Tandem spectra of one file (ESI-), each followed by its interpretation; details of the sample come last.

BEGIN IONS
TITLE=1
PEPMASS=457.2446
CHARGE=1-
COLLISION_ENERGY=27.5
59.0138 999 C2H3O2-
397.2228 94 C21H33O7- loss of C2H4O2
71.0139 67 C3H3O2-
161.0458 55 C6H9O5-
101.0244 48 C4H5O3-
85.0296 32 C4H5O2-
113.0246 30 C5H5O3-
73.0296 23 C3H5O2-
89.0247 15 C3H5O3-
60.0172 11
END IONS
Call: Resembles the [M+HCOO]- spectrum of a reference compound (CC1=CC2C(CC1OC1OC(CO)C(O)C(O)C1O)C(C)CC(=O)C2C(C)C, m/z 443.2287); the precursor differs by +CH2. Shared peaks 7, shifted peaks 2. Likely C22H36O7, observed as [M+HCOO]-. Likely change: one more CH2 (methylated form or homolog). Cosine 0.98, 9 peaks.

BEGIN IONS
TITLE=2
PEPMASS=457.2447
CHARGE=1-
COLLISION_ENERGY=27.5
457.2448 999 precursor
59.0139 565 C2H3O2-
415.2339 392 C21H35O8- loss of C2H2O
71.0139 222 C3H3O2-
397.2230 155 C21H33O7- loss of C2H4O2
85.0296 106 C4H5O2-
101.0246 105 C4H5O3-
113.0247 64 C5H5O3-
73.0296 57 C3H5O2-
89.0244 48 C3H5O3-
416.2381 45
87.0088 41 C3H3O3-
83.0138 40 C4H3O2-
253.1813 40 C15H25O3-
END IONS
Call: Tentative composition C23H37O9-.

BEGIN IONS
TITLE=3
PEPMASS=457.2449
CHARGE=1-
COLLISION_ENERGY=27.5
59.0138 999 C2H3O2-
71.0139 217 C3H3O2-
161.0455 172 C6H9O5-
101.0246 157 C4H5O3-
397.2221 126
113.0246 114 C5H5O3-
85.0297 89 C4H5O2-
89.0246 88 C3H5O3-
73.0294 65 C3H5O2-
119.0354 29
159.0300 25 C6H7O5-
83.0138 24
303.9533 24
144.8735 23
END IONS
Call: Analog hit: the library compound | CC1=CC2C(CC1OC1OC(CO)C(O)C(O)C1O)C(C)CC(=O)C2C(C)C | [M+HCOO]- | delta +14.0157 | +CH2. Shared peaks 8, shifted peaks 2. Likely C22H36O7, observed as [M+HCOO]-. Probably one more CH2 (methylated form or homolog); the site is not known. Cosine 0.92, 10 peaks.

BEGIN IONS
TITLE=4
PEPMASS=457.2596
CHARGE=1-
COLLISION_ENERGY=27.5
85.0296 999 C4H5O2-
399.2180 947 C24H31O5- loss of C3H6O
99.0453 236 C5H7O2-
57.0345 174 C3H5O-
283.2068 155 C20H27O-
139.0404 133 C7H7O3-
400.2206 105
439.2498 105 C27H35O5- loss of H2O
97.0296 100 C5H5O2-
137.0245 96 C7H5O3-
257.1922 92 C18H25O-
337.2180 91 C23H29O2-
381.2066 85 C24H29O4- loss of C3H8O2
69.0878 82
END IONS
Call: Likely formula C27H38O6 ([M-H]-, ion C27H37O6-).

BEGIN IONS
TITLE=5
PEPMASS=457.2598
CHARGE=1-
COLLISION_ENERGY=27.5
59.0138 999 C2H3O2-
457.2595 930 precursor
397.2386 536 C25H33O4- loss of C2H4O2
83.0503 347 C5H7O-
395.2595 151 C26H35O3- loss of CH2O3
69.9593 85
138.0686 59
398.2411 49
99.0454 45 C5H7O2-
57.0344 41 C3H5O-
283.2081 38
351.2704 25
206.7837 21
END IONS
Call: Ion formula C27H37O6-; adduct and structure open.

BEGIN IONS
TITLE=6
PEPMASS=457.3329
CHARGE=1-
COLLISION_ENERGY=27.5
457.3333 999 precursor
397.3113 95 C27H41O2- loss of C2H4O2
395.2901 69
413.3430 65 C28H45O2- loss of CO2
57.0345 32 C3H5O-
59.0138 32 C2H3O2-
395.3348 30
85.0659 16 C5H9O-
439.3226 14 C29H43O3- loss of H2O
398.3167 12
69.0344 9 C4H5O-
60.9931 8 CHO3-
396.2976 8
414.3470 7
END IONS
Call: Ion formula C29H45O4-; adduct and structure open.

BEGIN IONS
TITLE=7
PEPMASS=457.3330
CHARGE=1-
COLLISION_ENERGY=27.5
457.3331 999 precursor
397.3111 80 C27H41O2- loss of C2H4O2
395.2931 78
413.3436 63 C28H45O2- loss of CO2
71.0503 45 C4H7O-
57.0345 29 C3H5O-
59.0139 29 C2H3O2-
83.0503 13 C5H7O-
69.0346 12 C4H5O-
395.3331 11 C28H43O- loss of CH2O3
398.3153 11
439.3215 11 C29H43O3- loss of H2O
60.9931 7 CHO3-
396.2959 7
END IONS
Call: Ion formula C29H45O4-; adduct and structure open.

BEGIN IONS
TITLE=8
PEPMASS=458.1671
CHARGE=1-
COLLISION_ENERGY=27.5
283.1189 999 C14H19O6-
59.0139 496 C2H3O2-
71.0138 422 C3H3O2-
101.0245 381 C4H5O3-
161.0453 301 C6H9O5-
131.0358 278 C5H7O4-
85.0295 252 C4H5O2-
113.0244 231 C5H5O3-
73.0295 178 C3H5O2-
297.1343 159 C15H21O6-
89.0246 158 C3H5O3-
415.1612 129 C19H27O10- loss of HNCO
99.0090 88 C4H3O3-
99.0455 88 C5H7O2-
END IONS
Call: Tentative composition C20H28NO11-.

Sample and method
Source given for the study: Schisandra chinensis
Acquired on: Q Exactive
Study: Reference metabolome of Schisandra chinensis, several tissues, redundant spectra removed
